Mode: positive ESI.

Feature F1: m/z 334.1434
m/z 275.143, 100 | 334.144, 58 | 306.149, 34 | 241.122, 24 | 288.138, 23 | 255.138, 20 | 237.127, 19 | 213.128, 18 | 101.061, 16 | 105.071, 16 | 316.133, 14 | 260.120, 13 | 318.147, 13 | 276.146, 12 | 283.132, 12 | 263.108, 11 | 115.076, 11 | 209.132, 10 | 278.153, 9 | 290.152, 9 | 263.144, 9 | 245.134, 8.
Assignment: Ion formula probably C21H20NO3+. Confidence 0.65. Eluted at 9.7 min.
Peak assignments: 101.061 C5H9O2+; 105.071 C8H9+; 115.076 C6H11O2+; 213.128 C15H17O+; 237.127 C17H17O+ (loss of C4H3NO2); 245.134 C19H17+ (loss of C2H3NO3); 260.120 C19H16O+•; 263.108 C18H15O2+ (loss of C3H5NO); 263.144 C19H19O+ (loss of C2HNO2); 275.143 C20H19O+ (loss of CHNO2); 288.138 C20H18NO+ (loss of CH2O2); 306.149 C20H20NO2+ (loss of CO); 334.144 C21H20NO3+ (precursor)

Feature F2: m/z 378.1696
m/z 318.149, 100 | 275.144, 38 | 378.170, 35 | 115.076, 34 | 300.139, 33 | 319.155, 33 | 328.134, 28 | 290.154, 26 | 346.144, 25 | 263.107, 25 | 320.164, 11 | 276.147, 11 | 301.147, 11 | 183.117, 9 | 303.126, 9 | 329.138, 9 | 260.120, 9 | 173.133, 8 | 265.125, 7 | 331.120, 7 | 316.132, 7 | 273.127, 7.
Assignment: Ion formula C23H24NO4+; adduct and structure open. This ion alone may not settle the call. Confidence 0.95. Eluted at 9.7 min.
Peak assignments: 115.076 C6H11O2+; 173.133 C13H17+; 183.117 C14H15+; 263.107 C18H15O2+; 275.144 C20H19O+; 290.154 C20H20NO+ (loss of C3H4O3); 300.139 C21H18NO+ (loss of C2H6O3); 301.147 C21H19NO+•; 318.149 C21H20NO2+ (loss of C2H4O2); 328.134 C22H18NO2+ (loss of CH6O2); 346.144 C22H20NO3+ (loss of CH4O); 378.170 C23H24NO4+ (precursor)

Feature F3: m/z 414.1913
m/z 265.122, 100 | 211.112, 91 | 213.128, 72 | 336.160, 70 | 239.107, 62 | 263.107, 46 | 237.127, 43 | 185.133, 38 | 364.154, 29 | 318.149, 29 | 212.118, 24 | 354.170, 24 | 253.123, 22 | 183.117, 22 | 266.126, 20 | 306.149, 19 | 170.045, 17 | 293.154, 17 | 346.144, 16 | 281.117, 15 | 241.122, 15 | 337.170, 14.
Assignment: Likely formula C23H27NO6 ([M+H]+, ion C23H28NO6+). Confidence 0.90. Eluted at 9.7 min.
Peak assignments: 170.045 C7H8NO4+; 183.117 C14H15+; 185.133 C14H17+; 211.112 C15H15O+; 213.128 C15H17O+; 237.127 C17H17O+; 239.107 C16H15O2+; 253.123 C17H17O2+; 263.107 C18H15O2+; 265.122 C18H17O2+; 281.117 C18H17O3+; 293.154 C20H21O2+; 306.149 C20H20NO2+; 318.149 C21H20NO2+ (loss of C2H8O4); 336.160 C21H22NO3+ (loss of C2H6O3); 346.144 C22H20NO3+ (loss of CH8O3); 364.154 C22H22NO4+ (loss of CH6O2)

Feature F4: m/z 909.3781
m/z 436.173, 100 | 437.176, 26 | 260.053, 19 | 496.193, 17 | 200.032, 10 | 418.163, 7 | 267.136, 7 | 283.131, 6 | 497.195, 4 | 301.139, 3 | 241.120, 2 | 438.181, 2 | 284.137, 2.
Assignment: Not annotated. Eluted at 9.8 min.

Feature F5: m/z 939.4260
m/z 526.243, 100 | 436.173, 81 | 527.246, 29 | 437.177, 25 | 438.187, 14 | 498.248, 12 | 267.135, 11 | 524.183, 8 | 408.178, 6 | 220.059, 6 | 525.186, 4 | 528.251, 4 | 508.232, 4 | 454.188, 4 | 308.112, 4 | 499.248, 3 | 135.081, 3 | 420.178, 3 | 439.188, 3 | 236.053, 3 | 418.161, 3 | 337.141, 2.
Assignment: No confident match or formula. Eluted at 9.9 min.

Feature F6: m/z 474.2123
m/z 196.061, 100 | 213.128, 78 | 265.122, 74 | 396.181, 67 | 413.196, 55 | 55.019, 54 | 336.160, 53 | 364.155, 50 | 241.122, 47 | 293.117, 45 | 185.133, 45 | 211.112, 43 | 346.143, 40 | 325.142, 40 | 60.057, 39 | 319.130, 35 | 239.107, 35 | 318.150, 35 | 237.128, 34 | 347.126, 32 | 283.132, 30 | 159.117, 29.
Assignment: Likely formula C25H31NO8 ([M+H]+, ion C25H32NO8+). Confidence 0.92. Eluted at 9.8 min.
Peak assignments: 55.019 C3H3O+; 159.117 C12H15+; 185.133 C14H17+; 196.061 C9H10NO4+; 211.112 C15H15O+; 213.128 C15H17O+; 237.128 C17H17O+; 239.107 C16H15O2+; 241.122 C16H17O2+; 265.122 C18H17O2+; 293.117 C19H17O3+; 336.160 C21H22NO3+; 346.143 C19H22O6+•; 364.155 C22H22NO4+; 396.181 C23H26NO5+ (loss of C2H6O3); 413.196 C24H29O6+ (loss of CH3NO2)

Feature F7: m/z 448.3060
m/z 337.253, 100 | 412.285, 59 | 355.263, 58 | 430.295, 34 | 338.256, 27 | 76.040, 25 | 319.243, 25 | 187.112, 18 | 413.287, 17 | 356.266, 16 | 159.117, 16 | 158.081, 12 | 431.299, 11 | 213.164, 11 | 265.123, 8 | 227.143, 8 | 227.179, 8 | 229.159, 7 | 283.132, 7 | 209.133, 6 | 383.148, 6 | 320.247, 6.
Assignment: Likely formula C26H41NO5 ([M+H]+, ion C26H42NO5+). Class: Steroids and steroid derivatives. Confidence 0.80. Eluted at 9.8 min.
Peak assignments: 76.040 C2H6NO2+; 158.081 C7H12NO3+; 159.117 C12H15+; 187.112 C13H15O+; 209.133 C16H17+; 213.164 C16H21+; 227.143 C16H19O+; 229.159 C16H21O+; 319.243 C24H31+; 337.253 C24H33O+; 355.263 C24H35O2+ (loss of C2H7NO3); 412.285 C26H38NO3+ (loss of 2 H2O); 430.295 C26H40NO4+ (loss of H2O)
Candidates for C26H41NO5 [M+H]+, with the chance of each: CC(CCC(=O)NCC(=O)O)C1CCC2C3CCC4CC(=O)CCC4(C)C3CC(O)C12C (in silico), p=0.10; other, p=0.90

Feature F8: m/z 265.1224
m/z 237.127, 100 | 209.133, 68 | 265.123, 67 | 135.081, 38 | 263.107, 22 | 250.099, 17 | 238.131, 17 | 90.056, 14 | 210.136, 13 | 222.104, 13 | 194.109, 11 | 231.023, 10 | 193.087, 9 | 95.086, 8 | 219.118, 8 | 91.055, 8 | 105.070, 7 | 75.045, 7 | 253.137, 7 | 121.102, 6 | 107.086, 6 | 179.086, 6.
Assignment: Ion formula C18H17O2+; adduct and structure open. Confidence 0.99. Eluted at 9.7 min.
Peak assignments: 75.045 C3H7O2+; 91.055 C7H7+; 95.086 C7H11+; 105.070 C8H9+; 107.086 C8H11+; 135.081 C9H11O+; 179.086 C14H11+ (loss of C4H6O2); 194.109 C15H14+•; 209.133 C16H17+ (loss of C2O2); 219.118 C17H15+ (loss of CH2O2); 222.104 C16H14O+•; 237.127 C17H17O+ (loss of CO); 250.099 C17H14O2+•; 265.123 C18H17O2+ (precursor)

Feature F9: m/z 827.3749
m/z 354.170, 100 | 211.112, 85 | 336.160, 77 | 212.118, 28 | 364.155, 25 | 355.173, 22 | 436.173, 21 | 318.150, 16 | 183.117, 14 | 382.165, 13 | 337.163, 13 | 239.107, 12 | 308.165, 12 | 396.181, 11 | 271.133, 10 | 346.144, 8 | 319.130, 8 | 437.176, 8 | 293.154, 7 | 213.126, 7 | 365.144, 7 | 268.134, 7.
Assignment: Ion formula C46H55N2O12+; adduct and structure open. Confidence 0.98. Eluted at 9.8 min.
Peak assignments: 183.117 C14H15+; 211.112 C15H15O+; 239.107 C16H15O2+; 268.134 C17H18NO2+; 271.133 C17H19O3+; 293.154 C20H21O2+; 308.165 C20H22NO2+; 318.150 C21H20NO2+; 319.130 C16H19N2O5+; 336.160 C21H22NO3+; 346.144 C22H20NO3+; 354.170 C21H24NO4+; 364.155 C22H22NO4+; 382.165 C19H26O8+•; 396.181 C23H26NO5+; 436.173 C22H28O9+•

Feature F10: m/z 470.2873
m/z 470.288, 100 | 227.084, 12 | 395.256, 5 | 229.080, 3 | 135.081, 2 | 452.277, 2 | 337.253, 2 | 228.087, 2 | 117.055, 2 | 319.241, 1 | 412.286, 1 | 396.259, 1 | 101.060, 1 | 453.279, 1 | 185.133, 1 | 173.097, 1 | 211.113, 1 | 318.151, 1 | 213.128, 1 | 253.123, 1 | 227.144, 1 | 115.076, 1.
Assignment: Likely formula C26H41NO5 ([M+Na]+, ion C26H41NNaO5+). Class: Steroids and steroid derivatives. Confidence 0.95. Eluted at 9.7 min.
Peak assignments: 101.060 C5H9O2+; 115.076 C6H11O2+; 117.055 C5H9O3+; 135.081 C9H11O+; 173.097 C12H13O+; 185.133 C14H17+; 211.113 C15H15O+; 213.128 C15H17O+; 227.144 C16H19O+; 253.123 C17H17O2+; 337.253 C24H33O+; 395.256 C24H36NaO3+ (loss of C2H5NO2); 452.277 C26H39NNaO4+ (loss of H2O); 470.288 C26H41NNaO5+ (precursor)

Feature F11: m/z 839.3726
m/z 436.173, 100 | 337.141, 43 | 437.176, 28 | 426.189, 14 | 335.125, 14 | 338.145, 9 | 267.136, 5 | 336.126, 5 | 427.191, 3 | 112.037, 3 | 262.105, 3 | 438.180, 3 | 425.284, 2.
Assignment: No confident match or formula. Eluted at 9.8 min.

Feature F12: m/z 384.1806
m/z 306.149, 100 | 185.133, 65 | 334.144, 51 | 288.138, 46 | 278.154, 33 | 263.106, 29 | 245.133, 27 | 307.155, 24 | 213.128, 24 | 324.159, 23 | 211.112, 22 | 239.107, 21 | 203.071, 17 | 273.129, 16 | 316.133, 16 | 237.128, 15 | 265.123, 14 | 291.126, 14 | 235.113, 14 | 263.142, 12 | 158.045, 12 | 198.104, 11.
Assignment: Likely formula C22H25NO5 ([M+H]+, ion C22H26NO5+). Confidence 0.93. Eluted at 9.7 min.
Peak assignments: 158.045 C6H8NO4+; 185.133 C14H17+; 198.104 C14H14O+•; 203.071 C12H11O3+; 211.112 C15H15O+; 213.128 C15H17O+; 235.113 C17H15O+; 237.128 C17H17O+; 239.107 C16H15O2+; 245.133 C19H17+; 265.123 C18H17O2+; 273.129 C20H17O+; 278.154 C19H20NO+; 288.138 C20H18NO+ (loss of C2H8O4); 291.126 C19H17NO2+•; 306.149 C20H20NO2+ (loss of C2H6O3); 316.133 C21H18NO2+ (loss of CH8O3); 334.144 C21H20NO3+ (loss of CH6O2)

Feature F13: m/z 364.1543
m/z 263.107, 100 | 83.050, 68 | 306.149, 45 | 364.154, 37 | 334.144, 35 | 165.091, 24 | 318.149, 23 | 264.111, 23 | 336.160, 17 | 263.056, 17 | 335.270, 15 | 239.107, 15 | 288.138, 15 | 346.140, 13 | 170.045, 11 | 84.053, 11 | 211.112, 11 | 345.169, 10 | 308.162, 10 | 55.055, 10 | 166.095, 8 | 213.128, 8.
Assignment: Ion formula probably C22H22NO4+. Confidence 0.64. Eluted at 9.8 min.
Peak assignments: 55.055 C4H7+; 83.050 C5H7O+; 165.091 C10H13O2+; 170.045 C7H8NO4+; 211.112 C15H15O+; 213.128 C15H17O+; 239.107 C16H15O2+; 263.107 C18H15O2+; 288.138 C20H18NO+ (loss of C2H4O3); 306.149 C20H20NO2+ (loss of C2H2O2); 318.149 C21H20NO2+ (loss of CH2O2); 334.144 C21H20NO3+ (loss of CH2O); 336.160 C21H22NO3+ (loss of CO); 364.154 C22H22NO4+ (precursor)

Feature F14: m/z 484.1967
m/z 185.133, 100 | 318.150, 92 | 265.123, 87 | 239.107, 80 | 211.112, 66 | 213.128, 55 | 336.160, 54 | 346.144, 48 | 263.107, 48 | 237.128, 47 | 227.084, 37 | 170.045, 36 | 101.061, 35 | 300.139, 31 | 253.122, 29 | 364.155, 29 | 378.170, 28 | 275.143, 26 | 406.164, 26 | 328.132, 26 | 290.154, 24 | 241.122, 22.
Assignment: Likely formula C26H29NO8 ([M+H]+, ion C26H30NO8+). Confidence 0.92. Eluted at 9.8 min.
Peak assignments: 101.061 C5H9O2+; 170.045 C7H8NO4+; 185.133 C14H17+; 211.112 C15H15O+; 213.128 C15H17O+; 237.128 C17H17O+; 239.107 C16H15O2+; 241.122 C16H17O2+; 263.107 C18H15O2+; 265.123 C18H17O2+; 275.143 C20H19O+; 290.154 C20H20NO+; 300.139 C21H18NO+; 318.150 C21H20NO2+; 328.132 C19H20O5+•; 336.160 C21H22NO3+; 346.144 C22H20NO3+; 364.155 C22H22NO4+; 378.170 C23H24NO4+; 406.164 C21H26O8+•

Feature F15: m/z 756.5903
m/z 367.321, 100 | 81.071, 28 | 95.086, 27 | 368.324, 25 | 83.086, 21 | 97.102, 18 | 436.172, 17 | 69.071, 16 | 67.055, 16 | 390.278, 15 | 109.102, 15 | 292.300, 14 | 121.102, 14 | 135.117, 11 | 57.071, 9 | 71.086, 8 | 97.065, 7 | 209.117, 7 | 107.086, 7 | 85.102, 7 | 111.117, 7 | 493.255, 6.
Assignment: Likely formula C43H82NO7P ([M+H]+, ion C43H83NO7P+). Class: Glycerophospholipids. Confidence 0.97. Eluted at 9.9 min.
Peak assignments: 57.071 C4H9+; 67.055 C5H7+; 69.071 C5H9+; 71.086 C5H11+; 81.071 C6H9+; 83.086 C6H11+; 85.102 C6H13+; 95.086 C7H11+; 97.065 C6H9O+; 97.102 C7H13+; 107.086 C8H11+; 109.102 C8H13+; 111.117 C8H15+; 121.102 C9H13+; 135.117 C10H15+; 209.117 C12H17O3+; 292.300 C20H38N+; 367.321 C23H43O3+; 390.278 C20H41NO4P+

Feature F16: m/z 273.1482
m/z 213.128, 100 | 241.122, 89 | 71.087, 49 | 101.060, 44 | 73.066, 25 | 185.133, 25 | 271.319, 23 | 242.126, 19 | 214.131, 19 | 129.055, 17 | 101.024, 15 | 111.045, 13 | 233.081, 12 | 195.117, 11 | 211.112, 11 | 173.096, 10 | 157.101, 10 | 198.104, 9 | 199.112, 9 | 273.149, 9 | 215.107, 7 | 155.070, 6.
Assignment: Ion formula C17H21O3+; adduct and structure open. Confidence 0.99. Eluted at 9.7 min.
Peak assignments: 71.087 C5H11+; 73.066 C4H9O+; 101.024 C4H5O3+; 101.060 C5H9O2+; 111.045 C6H7O2+; 129.055 C6H9O3+; 155.070 C8H11O3+; 157.101 C12H13+; 173.096 C12H13O+; 185.133 C14H17+ (loss of C3H4O3); 195.117 C15H15+ (loss of C2H6O3); 199.112 C14H15O+ (loss of C3H6O2); 211.112 C15H15O+ (loss of C2H6O2); 213.128 C15H17O+ (loss of C2H4O2); 215.107 C14H15O2+ (loss of C3H6O); 241.122 C16H17O2+ (loss of CH4O); 273.149 C17H21O3+ (precursor)

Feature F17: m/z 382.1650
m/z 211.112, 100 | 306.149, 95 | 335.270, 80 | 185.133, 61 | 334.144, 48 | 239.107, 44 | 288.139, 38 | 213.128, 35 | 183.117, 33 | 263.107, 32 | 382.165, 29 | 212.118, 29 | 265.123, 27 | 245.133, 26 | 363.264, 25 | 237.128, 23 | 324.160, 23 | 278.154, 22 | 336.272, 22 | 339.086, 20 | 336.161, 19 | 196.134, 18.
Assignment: Ion formula C22H24NO5+; adduct and structure open. Confidence 1.00. Eluted at 9.8 min.
Peak assignments: 183.117 C14H15+; 185.133 C14H17+; 196.134 C11H18NO2+; 211.112 C15H15O+; 213.128 C15H17O+; 237.128 C17H17O+; 239.107 C16H15O2+; 245.133 C19H17+; 263.107 C18H15O2+; 265.123 C18H17O2+; 278.154 C19H20NO+; 288.139 C20H18NO+ (loss of C2H6O4); 306.149 C20H20NO2+ (loss of C2H4O3); 324.160 C20H22NO3+ (loss of C2H2O2); 334.144 C21H20NO3+ (loss of CH4O2); 336.161 C21H22NO3+ (loss of CH2O2); 382.165 C22H24NO5+ (precursor)

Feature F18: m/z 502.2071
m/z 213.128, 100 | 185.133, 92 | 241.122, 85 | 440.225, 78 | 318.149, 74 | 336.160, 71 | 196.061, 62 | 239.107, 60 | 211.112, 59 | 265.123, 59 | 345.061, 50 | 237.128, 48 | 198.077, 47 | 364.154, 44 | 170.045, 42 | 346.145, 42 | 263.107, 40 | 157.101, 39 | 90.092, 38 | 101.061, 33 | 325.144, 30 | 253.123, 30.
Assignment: Likely formula C26H31NO9 ([M+H]+, ion C26H32NO9+). Confidence 0.94. Eluted at 9.7 min.
Peak assignments: 90.092 C4H12NO+; 101.061 C5H9O2+; 157.101 C12H13+; 170.045 C7H8NO4+; 185.133 C14H17+; 196.061 C9H10NO4+; 198.077 C9H12NO4+; 211.112 C15H15O+; 213.128 C15H17O+; 237.128 C17H17O+; 239.107 C16H15O2+; 241.122 C16H17O2+; 253.123 C17H17O2+; 263.107 C18H15O2+; 265.123 C18H17O2+; 318.149 C21H20NO2+; 325.144 C20H21O4+; 336.160 C21H22NO3+; 345.061 C17H13O8+; 364.154 C22H22NO4+

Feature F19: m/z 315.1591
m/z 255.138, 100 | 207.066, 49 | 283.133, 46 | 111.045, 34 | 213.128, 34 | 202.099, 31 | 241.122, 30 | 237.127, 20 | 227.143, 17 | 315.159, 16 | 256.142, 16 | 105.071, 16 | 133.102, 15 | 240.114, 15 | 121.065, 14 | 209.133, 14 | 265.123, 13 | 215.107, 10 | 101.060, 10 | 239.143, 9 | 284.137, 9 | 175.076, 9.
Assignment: Ion formula C19H23O4+; adduct and structure open. Confidence 0.99. Eluted at 9.8 min.
Peak assignments: 101.060 C5H9O2+; 105.071 C8H9+; 111.045 C6H7O2+; 121.065 C8H9O+; 133.102 C10H13+; 175.076 C11H11O2+; 202.099 C13H14O2+•; 207.066 C11H11O4+; 209.133 C16H17+; 213.128 C15H17O+; 215.107 C14H15O2+; 239.143 C17H19O+ (loss of C2H4O3); 240.114 C16H16O2+•; 241.122 C16H17O2+ (loss of C3H6O2); 255.138 C17H19O2+ (loss of C2H4O2); 265.123 C18H17O2+ (loss of CH6O2); 283.133 C18H19O3+ (loss of CH4O); 315.159 C19H23O4+ (precursor)

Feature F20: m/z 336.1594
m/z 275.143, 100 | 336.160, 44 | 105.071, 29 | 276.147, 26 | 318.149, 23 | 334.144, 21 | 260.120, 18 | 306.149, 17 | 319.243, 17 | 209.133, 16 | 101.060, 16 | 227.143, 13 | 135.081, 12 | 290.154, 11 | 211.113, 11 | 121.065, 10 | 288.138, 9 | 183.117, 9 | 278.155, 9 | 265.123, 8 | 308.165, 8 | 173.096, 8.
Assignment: Ion formula probably C21H22NO3+. Confidence 0.79. Eluted at 9.7 min.
Peak assignments: 101.060 C5H9O2+; 105.071 C8H9+; 121.065 C8H9O+; 135.081 C9H11O+; 173.096 C12H13O+; 183.117 C14H15+; 209.133 C16H17+; 211.113 C15H15O+; 260.120 C19H16O+•; 265.123 C18H17O2+ (loss of C3H5NO); 275.143 C20H19O+ (loss of CH3NO2); 278.155 C19H20NO+ (loss of C2H2O2); 288.138 C20H18NO+ (loss of CH4O2); 290.154 C20H20NO+ (loss of CH2O2); 306.149 C20H20NO2+ (loss of CH2O); 308.165 C20H22NO2+ (loss of CO); 318.149 C21H20NO2+ (loss of H2O); 336.160 C21H22NO3+ (precursor)

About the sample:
Species: Fusarium fujikuroi
Instrument: Q Exactive
Material: culture extract
Treatment: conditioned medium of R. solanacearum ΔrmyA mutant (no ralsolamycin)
Medium: low-nitrogen ICI medium (6 mM NH4NO3)
Title: Fusarium
